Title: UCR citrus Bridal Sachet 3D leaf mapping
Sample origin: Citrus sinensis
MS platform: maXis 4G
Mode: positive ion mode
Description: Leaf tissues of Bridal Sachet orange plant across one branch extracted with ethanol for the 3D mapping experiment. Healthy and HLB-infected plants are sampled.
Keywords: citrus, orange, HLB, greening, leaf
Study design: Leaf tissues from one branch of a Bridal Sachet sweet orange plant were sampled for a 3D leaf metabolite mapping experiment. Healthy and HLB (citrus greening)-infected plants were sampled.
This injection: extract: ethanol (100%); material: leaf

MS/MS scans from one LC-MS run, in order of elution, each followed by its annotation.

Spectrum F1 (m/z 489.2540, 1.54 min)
strong (>30%): 327.199 [C14H31O8+ loss of C6H10O5]
medium (5-30%): 177.109 89.058 [C4H9O2+] 99.042 [C5H7O2+] 177.050 161.020 311.168 [C13H27O8+ loss of C7H14O5] 133.079 328.206 239.138 117.053 [C5H9O3+] 218.132 159.079 [C11H11O+] 312.172 193.071 [C7H13O6+] 171.116 [C13H15+] 202.085 229.141 [C12H21O4+] 239.006 208.078 230.124 303.020
Call: Ion formula C20H41O13+; adduct and structure open. Another ion of the same compound would help confirm this. Confidence 0.92.

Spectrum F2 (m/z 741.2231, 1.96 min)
strong (>30%): 271.059 [C15H11O5+] 433.108 [C21H21O10+]
medium (5-30%): 595.166 [C27H31O15+ loss of C6H10O4] 741.219 [C33H41O19+ (precursor)] 596.171 272.063 434.125
weak (<5%): 597.164 [C23H33O18+ loss of C10H8O] 313.068 [C17H13O6+] 357.116 207.065 627.134 579.186 739.302 435.111 189.110 562.226 598.166 145.024 195.083 205.097 725.142
Call: Ion formula C33H41O19+; adduct and structure open. Confidence 0.99.

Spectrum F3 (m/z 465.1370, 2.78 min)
strong (>30%): 303.086 [C16H15O6+ loss of C6H10O5]
medium (5-30%): 177.053 [C10H9O3+] 304.088 301.073 [C9H17O11+ loss of C13H8] 189.114 153.017 [C7H5O4+]
weak (<5%): 305.089 327.077 208.093 201.190 199.137 199.107 193.086 196.176 127.038 145.018 97.063 135.123 183.174 334.123 463.237 151.071
Call: Ion formula C22H25O11+; adduct and structure open. May be an in-source fragment. Confidence 0.92.

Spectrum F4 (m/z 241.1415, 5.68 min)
strong (>30%): 181.120 [C11H17O2+ loss of C2H4O2] 163.074 [C10H11O2+ loss of C3H10O2] 135.079 [C9H11O+ loss of C4H10O3]
medium (5-30%): 195.101 [C11H15O3+ loss of C2H6O] 209.116 [C12H17O3+ loss of CH4O] 182.123 107.083 108.088 164.078 241.141 [C13H21O4+ (precursor)] 136.080 167.104 [C10H15O2+ loss of C3H6O2] 191.106 [C12H15O2+ loss of CH6O2] 194.123 226.053 109.092 119.082 210.122 159.097 117.070 [C9H9+ loss of C4H12O4] 79.051 111.077
Call: C13H21O4+; most likely C13H20O4 as [M+H]+. No structure assigned. Confidence 0.90.
